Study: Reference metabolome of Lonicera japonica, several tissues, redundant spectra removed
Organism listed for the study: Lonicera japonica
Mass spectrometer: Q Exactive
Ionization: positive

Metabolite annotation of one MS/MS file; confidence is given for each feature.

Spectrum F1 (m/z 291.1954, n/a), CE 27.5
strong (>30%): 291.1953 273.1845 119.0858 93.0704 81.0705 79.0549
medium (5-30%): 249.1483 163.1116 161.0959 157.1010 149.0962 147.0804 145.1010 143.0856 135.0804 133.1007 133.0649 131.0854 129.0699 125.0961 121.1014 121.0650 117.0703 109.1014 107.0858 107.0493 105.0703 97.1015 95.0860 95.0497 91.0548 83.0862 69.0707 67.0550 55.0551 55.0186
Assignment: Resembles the [M+H]+ spectrum of FA 18:4;O (m/z 293.2111); the precursor differs by -H2. That gives C18H26O3 ([M+H]+). Most simply two fewer hydrogens (one more ring or double bond), position undetermined. The formula is firmer than the structure.
Fragment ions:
55.0186 C3H3O+
55.0551 C4H7+
67.0550 C5H7+
69.0707 C5H9+
79.0549 C6H7+
81.0705 C6H9+
83.0862 C6H11+
91.0548 C7H7+
93.0704 C7H9+
95.0497 C6H7O+
95.0860 C7H11+
97.1015 C7H13+
105.0703 C8H9+
107.0493 C7H7O+
107.0858 C8H11+
109.1014 C8H13+
117.0703 C9H9+
119.0858 C9H11+
121.0650 C8H9O+
121.1014 C9H13+
125.0961 C8H13O+
129.0699 C10H9+
131.0854 C10H11+
133.0649 C9H9O+
133.1007 C10H13+
135.0804 C9H11O+
143.0856 C11H11+
145.1010 C11H13+
147.0804 C10H11O+
149.0962 C10H13O+
157.1010 C12H13+
161.0959 C11H13O+
163.1116 C11H15O+
273.1845 C18H25O2+ (H2O lost)
291.1953 C18H27O3+ (precursor)

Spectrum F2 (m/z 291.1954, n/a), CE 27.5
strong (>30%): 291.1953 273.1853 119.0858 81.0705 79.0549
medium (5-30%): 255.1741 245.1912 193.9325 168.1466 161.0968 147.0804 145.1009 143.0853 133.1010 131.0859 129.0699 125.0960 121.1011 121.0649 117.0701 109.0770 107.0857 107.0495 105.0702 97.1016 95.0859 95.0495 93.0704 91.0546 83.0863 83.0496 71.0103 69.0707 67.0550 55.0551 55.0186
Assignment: Composition C18H27O3+; not identified further. Confidence 1.00.
Fragment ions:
55.0186 C3H3O+
55.0551 C4H7+
67.0550 C5H7+
69.0707 C5H9+
79.0549 C6H7+
81.0705 C6H9+
83.0496 C5H7O+
83.0863 C6H11+
91.0546 C7H7+
93.0704 C7H9+
95.0495 C6H7O+
95.0859 C7H11+
97.1016 C7H13+
105.0702 C8H9+
107.0495 C7H7O+
107.0857 C8H11+
117.0701 C9H9+
119.0858 C9H11+
121.0649 C8H9O+
121.1011 C9H13+
125.0960 C8H13O+
129.0699 C10H9+
131.0859 C10H11+
133.1010 C10H13+
143.0853 C11H11+
145.1009 C11H13+
147.0804 C10H11O+
161.0968 C11H13O+
245.1912 C17H25O+ (CH2O2 lost)
255.1741 C18H23O+ (2 H2O lost)
273.1853 C18H25O2+ (H2O lost)
291.1953 C18H27O3+ (precursor)

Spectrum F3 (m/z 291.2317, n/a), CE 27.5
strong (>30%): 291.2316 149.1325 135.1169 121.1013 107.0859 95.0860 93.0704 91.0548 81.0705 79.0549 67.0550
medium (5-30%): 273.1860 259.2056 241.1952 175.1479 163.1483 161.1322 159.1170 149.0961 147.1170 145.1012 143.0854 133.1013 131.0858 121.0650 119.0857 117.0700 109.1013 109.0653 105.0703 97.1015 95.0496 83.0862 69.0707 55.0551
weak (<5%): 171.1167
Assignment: Composition C19H31O2+; not identified further. Class: Fatty Acyls. Confidence 1.00.
Fragment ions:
55.0551 C4H7+
67.0550 C5H7+
69.0707 C5H9+
79.0549 C6H7+
81.0705 C6H9+
83.0862 C6H11+
91.0548 C7H7+
93.0704 C7H9+
95.0496 C6H7O+
95.0860 C7H11+
97.1015 C7H13+
105.0703 C8H9+
107.0859 C8H11+
109.0653 C7H9O+
109.1013 C8H13+
117.0700 C9H9+
119.0857 C9H11+
121.0650 C8H9O+
121.1013 C9H13+
131.0858 C10H11+
133.1013 C10H13+
135.1169 C10H15+
143.0854 C11H11+
145.1012 C11H13+
147.1170 C11H15+
149.0961 C10H13O+
149.1325 C11H17+
159.1170 C12H15+
161.1322 C12H17+
163.1483 C12H19+
175.1479 C13H19+
241.1952 C18H25+ (CH6O2 lost)
259.2056 C18H27O+ (CH4O lost)
291.2316 C19H31O2+ (precursor)

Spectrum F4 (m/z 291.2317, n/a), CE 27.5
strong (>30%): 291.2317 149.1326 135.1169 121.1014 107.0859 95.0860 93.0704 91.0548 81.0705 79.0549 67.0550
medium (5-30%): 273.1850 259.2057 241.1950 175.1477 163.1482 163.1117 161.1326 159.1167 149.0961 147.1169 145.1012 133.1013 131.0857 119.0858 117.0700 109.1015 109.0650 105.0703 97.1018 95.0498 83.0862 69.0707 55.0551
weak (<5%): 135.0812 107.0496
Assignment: Composition C19H31O2+; not identified further. Class: Fatty Acyls. Confidence 1.00.
Fragment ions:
55.0551 C4H7+
67.0550 C5H7+
69.0707 C5H9+
79.0549 C6H7+
81.0705 C6H9+
83.0862 C6H11+
91.0548 C7H7+
93.0704 C7H9+
95.0498 C6H7O+
95.0860 C7H11+
97.1018 C7H13+
105.0703 C8H9+
107.0496 C7H7O+
107.0859 C8H11+
109.0650 C7H9O+
109.1015 C8H13+
117.0700 C9H9+
119.0858 C9H11+
121.1014 C9H13+
131.0857 C10H11+
133.1013 C10H13+
135.0812 C9H11O+
135.1169 C10H15+
145.1012 C11H13+
147.1169 C11H15+
149.0961 C10H13O+
149.1326 C11H17+
159.1167 C12H15+
161.1326 C12H17+
163.1117 C11H15O+
163.1482 C12H19+
175.1477 C13H19+
241.1950 C18H25+ (CH6O2 lost)
259.2057 C18H27O+ (CH4O lost)
291.2317 C19H31O2+ (precursor)

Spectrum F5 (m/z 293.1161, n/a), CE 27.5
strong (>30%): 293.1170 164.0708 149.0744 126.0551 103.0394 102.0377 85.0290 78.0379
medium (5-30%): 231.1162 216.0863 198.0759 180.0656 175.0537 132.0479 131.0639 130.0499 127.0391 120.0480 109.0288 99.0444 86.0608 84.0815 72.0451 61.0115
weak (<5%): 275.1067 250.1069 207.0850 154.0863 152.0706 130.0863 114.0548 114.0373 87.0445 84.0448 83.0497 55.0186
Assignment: Composition C11H21N2O5S+; not identified further. Confidence 0.91.
Fragment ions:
61.0115 C2H5S+
72.0451 C3H6NO+
78.0379 C2H8NS+
84.0815 C5H10N+
85.0290 C4H5O2+
86.0608 C4H8NO+
87.0445 C4H7O2+
99.0444 C5H7O2+
102.0377 C4H8NS+
103.0394 C4H7O3+
109.0288 C6H5O2+
120.0480 C4H10NOS+
126.0551 C6H8NO2+
127.0391 C6H7O3+
130.0499 C5H8NO3+
130.0863 C6H12NO2+
131.0639 C5H11N2S+
132.0479 C5H10NOS+
149.0744 C5H13N2OS+
154.0863 C8H12NO2+
164.0708 C9H10NO2+
175.0537 C6H11N2O2S+
180.0656 C9H10NO3+
198.0759 C9H12NO4+ (C2H9NOS lost)
216.0863 C9H14NO5+ (C2H7NS lost)
231.1162 C10H19N2O2S+ (CH2O3 lost)
293.1170 C11H21N2O5S+ (precursor)

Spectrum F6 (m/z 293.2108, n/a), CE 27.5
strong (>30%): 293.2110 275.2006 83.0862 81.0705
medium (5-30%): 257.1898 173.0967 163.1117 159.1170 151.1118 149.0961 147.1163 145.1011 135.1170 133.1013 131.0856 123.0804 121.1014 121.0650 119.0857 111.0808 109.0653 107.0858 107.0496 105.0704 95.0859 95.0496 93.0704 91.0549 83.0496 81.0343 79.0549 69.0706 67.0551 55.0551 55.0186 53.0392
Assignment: Composition C18H29O3+; not identified further. Confidence 0.99.
Fragment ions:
53.0392 C4H5+
55.0186 C3H3O+
55.0551 C4H7+
67.0551 C5H7+
69.0706 C5H9+
79.0549 C6H7+
81.0343 C5H5O+
81.0705 C6H9+
83.0496 C5H7O+
83.0862 C6H11+
91.0549 C7H7+
93.0704 C7H9+
95.0496 C6H7O+
95.0859 C7H11+
105.0704 C8H9+
107.0496 C7H7O+
107.0858 C8H11+
109.0653 C7H9O+
111.0808 C7H11O+
119.0857 C9H11+
121.0650 C8H9O+
121.1014 C9H13+
123.0804 C8H11O+
131.0856 C10H11+
133.1013 C10H13+
135.1170 C10H15+
145.1011 C11H13+
147.1163 C11H15+
149.0961 C10H13O+
151.1118 C10H15O+
159.1170 C12H15+
163.1117 C11H15O+
257.1898 C18H25O+ (2 H2O lost)
275.2006 C18H27O2+ (H2O lost)
293.2110 C18H29O3+ (precursor)

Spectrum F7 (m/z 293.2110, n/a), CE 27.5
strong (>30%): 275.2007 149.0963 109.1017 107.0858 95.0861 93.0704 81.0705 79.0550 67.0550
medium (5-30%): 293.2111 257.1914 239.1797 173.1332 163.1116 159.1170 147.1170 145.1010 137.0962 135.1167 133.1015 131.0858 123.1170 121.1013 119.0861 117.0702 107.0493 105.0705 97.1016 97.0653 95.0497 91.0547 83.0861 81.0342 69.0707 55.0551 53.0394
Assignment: Composition C18H29O3+; not identified further. Class: Fatty Acyls. Confidence 1.00.
Fragment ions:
53.0394 C4H5+
55.0551 C4H7+
67.0550 C5H7+
69.0707 C5H9+
79.0550 C6H7+
81.0342 C5H5O+
81.0705 C6H9+
83.0861 C6H11+
91.0547 C7H7+
93.0704 C7H9+
95.0497 C6H7O+
95.0861 C7H11+
97.0653 C6H9O+
97.1016 C7H13+
105.0705 C8H9+
107.0493 C7H7O+
107.0858 C8H11+
109.1017 C8H13+
117.0702 C9H9+
119.0861 C9H11+
121.1013 C9H13+
123.1170 C9H15+
131.0858 C10H11+
133.1015 C10H13+
135.1167 C10H15+
137.0962 C9H13O+
145.1010 C11H13+
147.1170 C11H15+
149.0963 C10H13O+
159.1170 C12H15+
163.1116 C11H15O+
173.1332 C13H17+
239.1797 C18H23+ (3 H2O lost)
257.1914 C18H25O+ (2 H2O lost)
275.2007 C18H27O2+ (H2O lost)
293.2111 C18H29O3+ (precursor)

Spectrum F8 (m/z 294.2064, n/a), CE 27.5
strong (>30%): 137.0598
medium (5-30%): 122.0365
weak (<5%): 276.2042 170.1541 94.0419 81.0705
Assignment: Composition C17H28NO3+; not identified further. Class: Phenols. Confidence 1.00.
Fragment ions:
137.0598 C8H9O2+

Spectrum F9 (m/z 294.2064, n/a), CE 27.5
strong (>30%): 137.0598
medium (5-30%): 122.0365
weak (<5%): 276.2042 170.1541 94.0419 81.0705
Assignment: Composition C17H28NO3+; not identified further. Class: Phenols. Confidence 1.00.
Fragment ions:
137.0598 C8H9O2+

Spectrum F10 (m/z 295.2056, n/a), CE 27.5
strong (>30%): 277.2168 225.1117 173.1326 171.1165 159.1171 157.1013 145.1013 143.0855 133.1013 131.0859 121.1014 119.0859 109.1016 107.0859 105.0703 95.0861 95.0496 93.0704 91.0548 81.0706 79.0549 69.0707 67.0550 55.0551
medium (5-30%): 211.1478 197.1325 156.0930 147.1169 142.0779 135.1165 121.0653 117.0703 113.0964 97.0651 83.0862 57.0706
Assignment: Composition C21H27O+; not identified further. Confidence 1.00.
Fragment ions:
55.0551 C4H7+
57.0706 C4H9+
67.0550 C5H7+
69.0707 C5H9+
79.0549 C6H7+
81.0706 C6H9+
83.0862 C6H11+
91.0548 C7H7+
93.0704 C7H9+
95.0496 C6H7O+
95.0861 C7H11+
97.0651 C6H9O+
105.0703 C8H9+
107.0859 C8H11+
109.1016 C8H13+
113.0964 C7H13O+
117.0703 C9H9+
119.0859 C9H11+
121.0653 C8H9O+
121.1014 C9H13+
131.0859 C10H11+
133.1013 C10H13+
135.1165 C10H15+
142.0779 C11H10+•
143.0855 C11H11+
145.1013 C11H13+
147.1169 C11H15+
156.0930 C12H12+•
157.1013 C12H13+
159.1171 C12H15+
171.1165 C13H15+
173.1326 C13H17+
197.1325 C15H17+ (C6H10O lost)
211.1478 C16H19+ (C5H8O lost)

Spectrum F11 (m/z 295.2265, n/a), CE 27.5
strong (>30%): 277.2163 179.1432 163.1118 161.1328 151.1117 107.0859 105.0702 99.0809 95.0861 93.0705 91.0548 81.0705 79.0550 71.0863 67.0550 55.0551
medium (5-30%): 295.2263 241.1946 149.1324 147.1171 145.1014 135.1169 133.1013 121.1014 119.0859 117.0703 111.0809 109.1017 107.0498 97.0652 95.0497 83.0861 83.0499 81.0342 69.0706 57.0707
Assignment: FA 18:3;O, C18H30O3, [M+H]+ (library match). Belongs to fatty acid.
Fragment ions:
55.0551 C4H7+
57.0707 C4H9+
67.0550 C5H7+
69.0706 C5H9+
71.0863 C5H11+
79.0550 C6H7+
81.0342 C5H5O+
81.0705 C6H9+
83.0499 C5H7O+
83.0861 C6H11+
91.0548 C7H7+
93.0705 C7H9+
95.0497 C6H7O+
95.0861 C7H11+
97.0652 C6H9O+
99.0809 C6H11O+
105.0702 C8H9+
107.0498 C7H7O+
107.0859 C8H11+
109.1017 C8H13+
117.0703 C9H9+
119.0859 C9H11+
121.1014 C9H13+
133.1013 C10H13+
135.1169 C10H15+
145.1014 C11H13+
147.1171 C11H15+
149.1324 C11H17+
151.1117 C10H15O+
161.1328 C12H17+
163.1118 C11H15O+
179.1432 C12H19O+
277.2163 C18H29O2+ (H2O lost)
295.2263 C18H31O3+ (precursor)

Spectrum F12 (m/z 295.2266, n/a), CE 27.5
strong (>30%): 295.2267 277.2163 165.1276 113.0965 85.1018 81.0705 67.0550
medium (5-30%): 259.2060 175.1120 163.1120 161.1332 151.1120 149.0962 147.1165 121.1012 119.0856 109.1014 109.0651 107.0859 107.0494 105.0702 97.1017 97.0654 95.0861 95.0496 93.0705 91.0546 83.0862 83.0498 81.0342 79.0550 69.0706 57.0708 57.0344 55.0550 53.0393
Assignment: Composition C18H31O3+; not identified further. Confidence 1.00.
Fragment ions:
53.0393 C4H5+
55.0550 C4H7+
57.0344 C3H5O+
57.0708 C4H9+
67.0550 C5H7+
69.0706 C5H9+
79.0550 C6H7+
81.0342 C5H5O+
81.0705 C6H9+
83.0498 C5H7O+
83.0862 C6H11+
85.1018 C6H13+
91.0546 C7H7+
93.0705 C7H9+
95.0496 C6H7O+
95.0861 C7H11+
97.0654 C6H9O+
97.1017 C7H13+
105.0702 C8H9+
107.0494 C7H7O+
107.0859 C8H11+
109.0651 C7H9O+
109.1014 C8H13+
113.0965 C7H13O+
119.0856 C9H11+
121.1012 C9H13+
147.1165 C11H15+
149.0962 C10H13O+
151.1120 C10H15O+
161.1332 C12H17+
163.1120 C11H15O+
165.1276 C11H17O+
259.2060 C18H27O+ (2 H2O lost)
277.2163 C18H29O2+ (H2O lost)
295.2267 C18H31O3+ (precursor)
Possible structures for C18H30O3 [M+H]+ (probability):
8-(5-hexylfuran-2-yl)octanoic acid, CCCCCCc1ccc(CCCCCCCC(=O)O)o1: 0.23
something else: 0.77

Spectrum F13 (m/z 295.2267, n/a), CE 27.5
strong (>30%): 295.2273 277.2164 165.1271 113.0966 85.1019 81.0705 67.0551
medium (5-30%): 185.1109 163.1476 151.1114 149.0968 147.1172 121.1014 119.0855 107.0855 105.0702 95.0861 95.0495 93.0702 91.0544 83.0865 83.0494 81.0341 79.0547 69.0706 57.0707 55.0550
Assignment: Composition C18H31O3+; not identified further. Confidence 1.00.
Fragment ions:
55.0550 C4H7+
57.0707 C4H9+
67.0551 C5H7+
69.0706 C5H9+
79.0547 C6H7+
81.0341 C5H5O+
81.0705 C6H9+
83.0494 C5H7O+
83.0865 C6H11+
85.1019 C6H13+
91.0544 C7H7+
93.0702 C7H9+
95.0495 C6H7O+
95.0861 C7H11+
105.0702 C8H9+
107.0855 C8H11+
113.0966 C7H13O+
119.0855 C9H11+
121.1014 C9H13+
147.1172 C11H15+
149.0968 C10H13O+
151.1114 C10H15O+
163.1476 C12H19+
165.1271 C11H17O+
277.2164 C18H29O2+ (H2O lost)
295.2273 C18H31O3+ (precursor)
Possible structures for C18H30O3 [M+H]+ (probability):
8-(5-hexylfuran-2-yl)octanoic acid, CCCCCCc1ccc(CCCCCCCC(=O)O)o1: 0.23
something else: 0.77

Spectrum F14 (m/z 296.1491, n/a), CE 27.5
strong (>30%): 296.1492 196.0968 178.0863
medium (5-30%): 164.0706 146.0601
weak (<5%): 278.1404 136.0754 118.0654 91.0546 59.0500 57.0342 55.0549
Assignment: Likely formula C15H21NO5 ([M+H]+, ion C15H22NO5+). Confidence 0.74.
Fragment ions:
55.0549 C4H7+
59.0500 C3H7O+
118.0654 C8H8N+
146.0601 C9H8NO+
164.0706 C9H10NO2+
178.0863 C10H12NO2+
196.0968 C10H14NO3+
296.1492 C15H22NO5+ (precursor)

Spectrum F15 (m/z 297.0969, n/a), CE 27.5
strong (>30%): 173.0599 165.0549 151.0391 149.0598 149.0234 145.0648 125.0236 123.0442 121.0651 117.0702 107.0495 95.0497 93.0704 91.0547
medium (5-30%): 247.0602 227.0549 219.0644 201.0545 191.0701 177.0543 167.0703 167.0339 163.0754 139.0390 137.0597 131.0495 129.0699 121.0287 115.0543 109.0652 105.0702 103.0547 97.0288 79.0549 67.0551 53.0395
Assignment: Composition C14H17O7+; not identified further. Confidence 0.99.
Fragment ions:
53.0395 C4H5+
67.0551 C5H7+
79.0549 C6H7+
91.0547 C7H7+
93.0704 C7H9+
95.0497 C6H7O+
97.0288 C5H5O2+
103.0547 C8H7+
105.0702 C8H9+
107.0495 C7H7O+
109.0652 C7H9O+
115.0543 C9H7+
117.0702 C9H9+
121.0287 C7H5O2+
121.0651 C8H9O+
123.0442 C7H7O2+
125.0236 C6H5O3+
129.0699 C10H9+
131.0495 C9H7O+
137.0597 C8H9O2+
139.0390 C7H7O3+
145.0648 C10H9O+
149.0234 C8H5O3+
149.0598 C9H9O2+
151.0391 C8H7O3+
163.0754 C10H11O2+
165.0549 C9H9O3+
167.0339 C8H7O4+
167.0703 C9H11O3+
173.0599 C11H9O2+
177.0543 C10H9O3+
191.0701 C11H11O3+
201.0545 C12H9O3+ (C2H8O4 lost)
227.0549 C10H11O6+ (C4H6O lost)
247.0602 C13H11O5+ (CH6O2 lost)

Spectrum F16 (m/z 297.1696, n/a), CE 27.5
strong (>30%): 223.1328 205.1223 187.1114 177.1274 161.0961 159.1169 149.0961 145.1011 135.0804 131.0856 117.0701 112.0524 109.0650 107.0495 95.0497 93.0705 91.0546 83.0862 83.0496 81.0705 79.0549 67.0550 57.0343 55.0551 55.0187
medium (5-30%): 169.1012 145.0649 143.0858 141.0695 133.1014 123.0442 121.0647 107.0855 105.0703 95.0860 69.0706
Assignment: Composition C16H25O5+; not identified further. Confidence 0.99.
Fragment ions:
55.0187 C3H3O+
55.0551 C4H7+
57.0343 C3H5O+
67.0550 C5H7+
69.0706 C5H9+
79.0549 C6H7+
81.0705 C6H9+
83.0496 C5H7O+
83.0862 C6H11+
91.0546 C7H7+
93.0705 C7H9+
95.0497 C6H7O+
95.0860 C7H11+
105.0703 C8H9+
107.0495 C7H7O+
107.0855 C8H11+
109.0650 C7H9O+
117.0701 C9H9+
121.0647 C8H9O+
123.0442 C7H7O2+
131.0856 C10H11+
133.1014 C10H13+
135.0804 C9H11O+
141.0695 C11H9+
143.0858 C11H11+
145.0649 C10H9O+
145.1011 C11H13+
149.0961 C10H13O+
159.1169 C12H15+
161.0961 C11H13O+
169.1012 C13H13+
177.1274 C12H17O+
187.1114 C13H15O+
205.1223 C13H17O2+ (C3H8O3 lost)
223.1328 C13H19O3+ (C3H6O2 lost)

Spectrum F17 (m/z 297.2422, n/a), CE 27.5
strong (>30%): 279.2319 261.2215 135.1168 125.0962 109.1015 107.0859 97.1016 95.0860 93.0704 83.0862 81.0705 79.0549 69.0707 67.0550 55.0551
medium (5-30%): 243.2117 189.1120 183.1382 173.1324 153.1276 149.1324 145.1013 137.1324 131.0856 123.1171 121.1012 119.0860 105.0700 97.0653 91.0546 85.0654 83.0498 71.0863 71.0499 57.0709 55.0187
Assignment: Composition C18H33O3+; not identified further. Confidence 1.00.
Fragment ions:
55.0187 C3H3O+
55.0551 C4H7+
57.0709 C4H9+
67.0550 C5H7+
69.0707 C5H9+
71.0499 C4H7O+
71.0863 C5H11+
79.0549 C6H7+
81.0705 C6H9+
83.0498 C5H7O+
83.0862 C6H11+
85.0654 C5H9O+
91.0546 C7H7+
93.0704 C7H9+
95.0860 C7H11+
97.0653 C6H9O+
97.1016 C7H13+
105.0700 C8H9+
107.0859 C8H11+
109.1015 C8H13+
119.0860 C9H11+
121.1012 C9H13+
123.1171 C9H15+
125.0962 C8H13O+
131.0856 C10H11+
135.1168 C10H15+
137.1324 C10H17+
145.1013 C11H13+
149.1324 C11H17+
153.1276 C10H17O+
183.1382 C11H19O2+
243.2117 C18H27+ (3 H2O lost)
261.2215 C18H29O+ (2 H2O lost)
279.2319 C18H31O2+ (H2O lost)

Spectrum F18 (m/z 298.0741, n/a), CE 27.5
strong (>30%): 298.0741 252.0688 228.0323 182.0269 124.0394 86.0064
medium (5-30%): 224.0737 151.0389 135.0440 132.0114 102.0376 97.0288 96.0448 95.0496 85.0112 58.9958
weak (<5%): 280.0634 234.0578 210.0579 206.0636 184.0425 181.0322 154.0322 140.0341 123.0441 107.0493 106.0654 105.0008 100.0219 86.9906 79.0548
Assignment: Likely formula C13H15NO5S ([M+H]+, ion C13H16NO5S+). Class: Carboxylic acids and derivatives. Confidence 0.92.
Fragment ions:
58.9958 C2H3S+
85.0112 C4H5S+
86.0064 C3H4NS+
95.0496 C6H7O+
96.0448 C5H6NO+
97.0288 C5H5O2+
102.0376 C4H8NS+
124.0394 C6H6NO2+
132.0114 C4H6NO2S+
135.0440 C8H7O2+
140.0341 C6H6NO3+
151.0389 C8H7O3+
182.0269 C8H8NO2S+
184.0425 C8H10NO2S+
224.0737 C11H14NO2S+ (C2H2O3 lost)
228.0323 C9H10NO4S+ (C4H6O lost)
252.0688 C12H14NO3S+ (CH2O2 lost)
298.0741 C13H16NO5S+ (precursor)
Possible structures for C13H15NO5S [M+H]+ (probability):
C=CC1C(O)OC=C2C(=O)N3C(CC21)SCC3C(=O)O (in silico): 0.15
something else: 0.85
